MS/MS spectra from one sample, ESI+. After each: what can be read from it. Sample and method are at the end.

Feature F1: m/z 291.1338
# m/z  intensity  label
86.0964  34  C5H12N+
121.0649  46  C8H9O+
129.1023  26  C6H13N2O+
159.0804  28  C11H11O+
173.0962  28  C12H13O+
175.0751  26  C11H11O2+
203.1064  37  C13H15O2+ loss of C2H4N2O2
217.0856  37  C13H13O3+ loss of C2H6N2O
217.0974  42  C12H13N2O2+ loss of C3H6O2
231.1013  28  C14H15O3+ loss of CH4N2O
231.1129  41  C13H15N2O2+ loss of C2H4O2
245.0804  32  C14H13O4+ loss of CH6N2
245.1290  59  C14H17N2O2+ loss of CH2O2
246.1125  101  C14H16NO3+ loss of CH3NO
248.1026  26
259.1081  112  C14H15N2O3+ loss of CH4O
259.1443  24
263.1392  29  C14H19N2O3+ loss of CO
273.0871  62
273.1246  109
274.1077  100  C15H16NO4+ loss of NH3
291.1338  1000  precursor
Result: The ion is C15H19N2O4+. Confidence 0.99. Eluted at 8.7 min.

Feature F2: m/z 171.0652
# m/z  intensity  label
55.0546  96  C4H7+
69.0700  372  C5H9+
83.0492  91  C5H7O+ loss of C3H4O3
83.0856  186  C6H11+ loss of C2O4
93.0700  164  C7H9+ loss of CH2O4
95.0492  1000  C6H7O+ loss of C2H4O3
97.0285  668  C5H5O2+ loss of C3H6O2
97.0649  145  C6H9O+ loss of C2H2O3
107.0856  237
109.1013  82
111.0441  267  C6H7O2+ loss of C2H4O2
111.0805  219
125.0598  110  C7H9O2+ loss of CH2O2
125.0962  324
125.1326  154
135.1169  165
139.0391  186  C7H7O3+ loss of CH4O
153.0547  110  C8H9O3+ loss of H2O
153.0911  419
153.1275  160
157.0497  366  C7H9O4+ loss of CH2
171.0653  183  precursor
Result: The ion is C8H11O4+. Confidence 1.00. Eluted at 8.9 min.

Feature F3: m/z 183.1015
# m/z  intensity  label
81.0700  148  C6H9+
93.0700  164  C7H9+ loss of C3H6O3
95.0492  115  C6H7O+ loss of C4H8O2
95.0856  282  C7H11+ loss of C3H4O3
97.0649  153  C6H9O+ loss of C4H6O2
99.0441  199  C5H7O2+ loss of C5H8O
105.0336  1000  C7H5O+ loss of C3H10O2
109.0649  136  C7H9O+ loss of C3H6O2
109.1013  174  C8H13+ loss of C2H2O3
119.0857  114  C9H11+ loss of CH2O2 + H2O
123.0441  214  C7H7O2+ loss of C3H8O
123.0805  429  C8H11O+ loss of C2H4O2
123.1169  114
125.0598  511  C7H9O2+ loss of C3H6O
137.0599  85  C8H9O2+ loss of C2H6O
137.0962  417  C9H13O+ loss of CH2O2
147.0806  155  C10H11O+ loss of 2 H2O
151.0392  151
155.1067  168  C9H15O2+ loss of CO
165.0912  707  C10H13O2+ loss of H2O
165.1276  88
183.1016  553  precursor
Result: C10H15O3+; most likely C10H14O3 as [M+H]+. No structure assigned. Confidence 0.71. Eluted at 8.8 min.

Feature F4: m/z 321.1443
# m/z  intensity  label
111.0440  15  C6H7O2+
187.0756  15  C12H11O2+
189.0911  15  C12H13O2+
201.0913  18  C13H13O2+
201.1025  22  C12H13N2O+
203.1067  16  C13H15O2+
215.1066  17  C14H15O2+
229.0860  18  C14H13O3+ loss of C2H8N2O2
229.0976  19  C13H13N2O2+ loss of C3H8O3
247.0965  17  C14H15O4+ loss of C2H6N2O
261.1237  31  C14H17N2O3+ loss of C2H4O2
271.1080  19  C15H15N2O3+ loss of CH6O2
275.0912  18  C15H15O5+ loss of CH6N2
275.1039  15
275.1394  20  C15H19N2O3+ loss of CH2O2
277.1547  35  C15H21N2O3+ loss of CO2
289.0819  20
289.1184  142  C15H17N2O4+ loss of CH4O
303.0974  35
303.1352  116
304.1178  20  C16H18NO5+ loss of NH3
321.1447  1000  precursor
Result: The ion is C16H21N2O5+. Confidence 0.99. Eluted at 8.4 min.

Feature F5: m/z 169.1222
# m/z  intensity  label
67.0544  86  C5H7+
71.0492  70  C4H7O+ loss of C6H10O
81.0699  451  C6H9+ loss of C4H8O2
93.0699  235  C7H9+ loss of C3H8O2
95.0491  122  C6H7O+ loss of C4H10O
95.0856  252  C7H11+ loss of C3H6O2
105.0700  89  C8H9+ loss of C2H8O2
107.0856  901  C8H11+ loss of C2H6O2
109.0285  135
109.0649  1000  C7H9O+ loss of C3H8O
109.1012  333  C8H13+ loss of C2H4O2
111.0441  171  C6H7O2+ loss of C4H10
123.0805  501  C8H11O+ loss of C2H6O
123.1168  437  C9H15+ loss of CH2O2
127.0754  265  C7H11O2+ loss of C3H6
133.1012  240  C10H13+ loss of 2 H2O
137.0235  92
141.0545  98
141.0911  137  C8H13O2+ loss of C2H4
151.0755  274
151.1118  497  C10H15O+ loss of H2O
169.1223  237  precursor
Result: The ion is C10H17O2+. Confidence 1.00. Eluted at 8.4 min.

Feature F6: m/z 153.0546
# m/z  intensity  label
93.0700  39
95.0492  1000  C6H7O+ loss of C2H2O2
95.0855  21
97.0077  21
97.0649  30
107.0491  26
107.0856  52
109.1012  37
111.0441  153  C6H7O2+ loss of C2H2O
111.0804  28
121.0284  24
125.0026  28
125.0598  126  C7H9O2+ loss of CO
125.0962  20
135.0441  27
135.0805  32
135.1169  41
153.0547  171  precursor
Result: The ion is C8H9O3+. Confidence 1.00. Eluted at 8.6 min.

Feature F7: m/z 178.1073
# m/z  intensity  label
59.0494  30
69.0336  35
87.0442  215  C4H7O2+ loss of C3H9NO2
97.0285  151  C5H5O2+ loss of C2H11NO2
101.0598  90  C5H9O2+ loss of C2H7NO2
118.0580  24
129.0547  1000  C6H9O3+ loss of CH7NO
136.0759  24
150.0270  68
150.0554  24
150.0914  28
160.0759  37
161.0811  36
Result: C7H16NO4+; most likely C7H12O4 as [M+NH4]+. No structure assigned. Confidence 0.99. Eluted at 8.4 min.

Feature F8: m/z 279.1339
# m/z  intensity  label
57.0702  52  C4H9+
111.0442  30
149.0235  1000  C8H5O3+
167.0341  27
191.0707  22
205.0861  25
219.0656  64  C12H11O4+ loss of C2H8N2
221.0450  21
233.0807  24
233.1171  21
233.1287  27
247.1080  74  C13H15N2O3+ loss of CH4O
261.0748  27
261.1234  155  C14H17N2O3+ loss of H2O
279.1342  391  precursor
Result: The ion is C14H19N2O4+. Confidence 0.99. Eluted at 8.9 min.

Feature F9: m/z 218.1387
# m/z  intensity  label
84.0444  68
98.0601  63
99.0441  122  C5H7O2+
115.0390  35
116.0706  124
119.0855  21
123.0804  42  C8H11O+ loss of C2H9NO3
125.0596  24
126.0549  39
127.0753  31
137.0963  44  C9H13O+ loss of CH7NO3
141.0912  36
144.0656  494
151.0753  21
154.0498  28
155.1067  95  C9H15O2+ loss of CH5NO2
158.0812  223  C7H12NO3+ loss of C3H8O
165.0911  193  C10H13O2+ loss of 2 H2O + NH3
176.0917  58  C7H14NO4+ loss of C3H6
183.1016  1000  C10H15O3+ loss of H2O + NH3
186.0761  99
201.1120  40
Result: The ion is C10H20NO4+. Confidence 1.00. Eluted at 8.5 min.

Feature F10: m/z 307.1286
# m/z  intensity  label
159.0806  42  C11H11O+
187.0756  37  C12H11O2+
189.0913  33  C12H13O2+
201.0914  45  C13H13O2+
215.1073  45  C14H15O2+ loss of CH4N2O3
219.1018  37  C13H15O3+ loss of C2H4N2O2
229.0862  37  C14H13O3+ loss of CH6N2O2
231.1132  35  C13H15N2O2+ loss of C2H4O3
243.1013  60
247.1084  49  C13H15N2O3+ loss of C2H4O2
247.1443  444
261.1121  47
261.1247  61
262.1079  41  C14H16NO4+ loss of CH3NO
263.1394  39  C14H19N2O3+ loss of CO2
275.1027  111  C14H15N2O4+ loss of CH4O
275.1382  74
289.0821  43
289.1205  178
289.1565  57
290.1030  41  C15H16NO5+ loss of NH3
307.1299  1000  precursor
Result: The ion is C15H19N2O5+. Confidence 0.99. Eluted at 8.6 min.

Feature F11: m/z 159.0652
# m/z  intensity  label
55.0546  127  C4H7+
57.0338  220  C3H5O+
57.0702  90  C4H9+
69.0700  86  C5H9+ loss of C2H2O4
71.0493  299  C4H7O+ loss of C3H4O3
81.0700  286  C6H9+ loss of CH2O4
85.0284  174  C4H5O2+ loss of C3H6O2
89.0598  175  C4H9O2+ loss of C3H2O2
95.0856  541
98.0363  140
99.0442  1000  C5H7O2+ loss of C2H4O2
99.0805  148
103.0755  103  C5H11O2+ loss of C2O2
113.0598  513  C6H9O2+ loss of CH2O2
113.0962  313
117.0547  171  C5H9O3+ loss of C2H2O
123.0805  175
127.0391  325  C6H7O3+ loss of CH4O
131.0856  133
141.0548  206  C7H9O3+ loss of H2O
141.0911  337
159.0653  508  precursor
Result: The ion is C7H11O4+. Confidence 1.00. Eluted at 9.0 min.

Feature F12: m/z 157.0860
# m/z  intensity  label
55.0546  290  C4H7+
67.0544  90  C5H7+ loss of C3H6O3
69.0700  1000  C5H9+ loss of C3H4O3
79.0543  190  C6H7+ loss of C2H6O3
81.0700  286  C6H9+ loss of C2H4O3
83.0492  163  C5H7O+ loss of C3H6O2
83.0856  237  C6H11+ loss of C2H2O3
93.0700  459  C7H9+ loss of CH2O2 + H2O
95.0856  281  C7H11+ loss of CH2O3
97.0286  129  C5H5O2+ loss of C3H8O
97.0649  775  C6H9O+ loss of C2H4O2
97.1013  459
111.0442  125  C6H7O2+ loss of C2H6O
111.0806  653  C7H11O+ loss of CH2O2
111.1169  320
121.1013  450
125.0235  134
125.0599  143  C7H9O2+ loss of CH4O
139.0392  122
139.0755  706  C8H11O2+ loss of H2O
139.1119  661
157.0861  277  precursor
Result: The ion is C8H13O3+. Confidence 0.99. Eluted at 9.0 min.

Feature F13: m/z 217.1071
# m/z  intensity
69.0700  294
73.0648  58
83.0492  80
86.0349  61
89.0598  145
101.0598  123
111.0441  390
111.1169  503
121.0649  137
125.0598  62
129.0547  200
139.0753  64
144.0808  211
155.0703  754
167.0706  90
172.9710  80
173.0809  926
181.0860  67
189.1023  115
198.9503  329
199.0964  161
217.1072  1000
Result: No annotation. Eluted at 8.7 min.

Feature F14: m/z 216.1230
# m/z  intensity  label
95.0492  234  C6H7O+
104.0343  538  C3H6NO3+
113.0597  432  C6H9O2+
121.0650  184  C8H9O+ loss of C2H9NO3
128.0706  151  C6H10NO2+ loss of C4H8O2
135.0805  155  C9H11O+ loss of CH7NO3
139.0755  589  C8H11O2+ loss of C2H7NO2
141.0547  347  C7H9O3+ loss of C3H9NO
153.0909  270  C9H13O2+ loss of CH5NO2
156.0657  316  C7H10NO3+ loss of C3H8O
156.1022  452  C8H14NO2+ loss of C2H4O2
163.0753  181  C10H11O2+ loss of 2 H2O + NH3
166.0865  156  C9H12NO2+ loss of CH6O2
167.0704  778  C9H11O3+ loss of CH7NO
170.0814  230  C8H12NO3+ loss of C2H6O
181.0858  257  C10H13O3+ loss of H2O + NH3
184.0608  167
184.0971  349  C9H14NO3+ loss of CH4O
188.0704  169
198.1126  289  C10H16NO3+ loss of H2O
198.1280  167
199.0966  1000  C10H15O4+ loss of NH3
Result: C10H18NO4+; most likely C10H17NO4 as [M+H]+. No structure assigned. Confidence 0.86. Eluted at 9.0 min.

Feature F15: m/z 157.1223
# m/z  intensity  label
55.0545  296  C4H7+
67.0543  86  C5H7+ loss of C4H10O2
69.0700  1000  C5H9+ loss of C4H8O2
79.0542  191  C6H7+ loss of C3H10O2
81.0699  310  C6H9+ loss of C3H8O2
83.0491  205  C5H7O+ loss of C4H10O
83.0855  231  C6H11+ loss of C3H6O2
93.0699  551  C7H9+ loss of C2H8O2
95.0855  289  C7H11+ loss of C2H6O2
97.0285  120
97.0648  988  C6H9O+ loss of C3H8O
97.1012  437  C7H13+ loss of C2H4O2
111.0441  113
111.0805  725  C7H11O+ loss of C2H6O
111.1168  326  C8H15+ loss of CH2O2
121.0648  120
121.1012  449  C9H13+ loss of 2 H2O
125.0234  163
125.0598  214
139.0754  885
139.1118  724  C9H15O+ loss of H2O
157.1223  240  precursor
Result: C9H17O2+; most likely C9H16O2 as [M+H]+. No structure assigned. Confidence 0.98. Eluted at 8.7 min.

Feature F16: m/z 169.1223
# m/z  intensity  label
67.0544  77  C5H7+
81.0700  318  C6H9+ loss of C4H8O2
91.0543  52  C7H7+ loss of C3H10O2
93.0700  203  C7H9+ loss of C3H8O2
95.0492  85  C6H7O+ loss of C4H10O
95.0856  232  C7H11+ loss of C3H6O2
105.0700  78  C8H9+ loss of C2H8O2
107.0856  814  C8H11+ loss of C2H6O2
109.0285  51
109.0649  1000  C7H9O+ loss of C3H8O
109.1013  289  C8H13+ loss of C2H4O2
111.0442  541  C6H7O2+ loss of C4H10
123.0806  478  C8H11O+ loss of C2H6O
123.1169  371  C9H15+ loss of CH2O2
127.0755  70  C7H11O2+ loss of C3H6
133.1013  193  C10H13+ loss of 2 H2O
137.0235  61
141.0912  80  C8H13O2+ loss of C2H4
151.0391  76
151.0755  485
151.1119  450  C10H15O+ loss of H2O
169.1225  204  precursor
Result: The ion is C10H17O2+. Confidence 1.00. Eluted at 8.9 min.

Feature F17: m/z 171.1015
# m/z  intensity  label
69.0700  98  C5H9+
83.0492  26
83.0856  53  C6H11+ loss of C3H4O3
93.0700  43  C7H9+ loss of C2H6O3
95.0492  1000  C6H7O+ loss of C3H8O2
97.0285  162  C5H5O2+ loss of C4H10O
97.0649  35
107.0856  69  C8H11+ loss of CH2O2 + H2O
109.1012  25
111.0441  89  C6H7O2+ loss of C3H8O
111.0805  54  C7H11O+ loss of C2H4O2
125.0598  28
125.0962  95  C8H13O+ loss of CH2O2
125.1326  38
135.0806  31
135.1169  44
139.0391  44
153.0548  26
153.0911  186  C9H13O2+ loss of H2O
153.1275  50
157.0497  79
171.1006  106  precursor
Result: The ion is C9H15O3+. Confidence 1.00. Eluted at 8.7 min.

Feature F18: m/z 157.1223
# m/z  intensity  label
55.0545  109  C4H7+
67.0543  53  C5H7+ loss of C4H10O2
69.0700  403  C5H9+ loss of C4H8O2
79.0543  193  C6H7+ loss of C3H10O2
81.0699  107  C6H9+ loss of C3H8O2
83.0492  76  C5H7O+ loss of C4H10O
83.0856  102  C6H11+ loss of C3H6O2
93.0700  536  C7H9+ loss of C2H8O2
95.0856  144  C7H11+ loss of C2H6O2
97.0649  1000  C6H9O+ loss of C3H8O
97.1013  170  C7H13+ loss of C2H4O2
99.0441  43  C5H7O2+ loss of C4H10
111.0442  84
111.0805  600  C7H11O+ loss of C2H6O
111.1169  124  C8H15+ loss of CH2O2
121.0648  162
121.1013  169  C9H13+ loss of 2 H2O
125.0598  180
129.0910  43  C7H13O2+ loss of C2H4
139.0755  908
139.1118  280  C9H15O+ loss of H2O
157.1224  90  precursor
Result: C9H17O2+; most likely C9H16O2 as [M+H]+. No structure assigned. Confidence 0.98. Eluted at 8.3 min.

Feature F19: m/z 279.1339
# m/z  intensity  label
57.0701  56  C4H9+
111.0440  22
149.0234  1000  C8H5O3+
167.0340  31
205.0859  34
219.0655  38
219.1126  20
233.1285  24
247.1074  57  C13H15N2O3+ loss of CH4O
261.0741  23
261.1233  78  C14H17N2O3+ loss of H2O
262.1068  25
279.1339  516  precursor
Result: The ion is C14H19N2O4+. Confidence 0.99. Eluted at 8.6 min.

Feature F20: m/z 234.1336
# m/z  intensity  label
85.0284  69  C4H5O2+
115.0754  64  C6H11O2+
121.0650  316  C8H9O+
139.0757  130  C8H11O2+ loss of C2H9NO3
149.0598  1000  C9H9O2+ loss of CH11NO3
155.0705  82  C8H11O3+ loss of C2H9NO2
167.0337  67
167.0704  298  C9H11O3+ loss of CH9NO2
173.0811  80  C8H13O4+ loss of C2H7NO
174.0912  100
181.0862  221  C10H13O3+ loss of 2 H2O + NH3
185.0809  492  C9H13O4+ loss of CH7NO
188.0708  79
199.0966  962  C10H15O4+ loss of H2O + NH3
202.0863  77
203.0915  136  C9H15O5+ loss of CH5N
206.0813  83
206.1178  70
216.0654  88
216.0852  92
216.1020  113
217.1073  590  C10H17O5+ loss of NH3
Result: C10H20NO5+; most likely C10H16O5 as [M+NH4]+. No structure assigned. Confidence 0.96. Eluted at 8.9 min.

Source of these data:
Listed for the study as a whole: Synechococcus, environmental samples
Instrument: Q Exactive HF
Preparation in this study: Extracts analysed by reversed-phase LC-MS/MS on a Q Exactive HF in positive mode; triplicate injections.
Method: positive mode LC-MS/MS, Q Exactive HF
Study: DOM Interlab-LCMS 2021 - Lab24
Tags: InterLab Study, DOM
Repository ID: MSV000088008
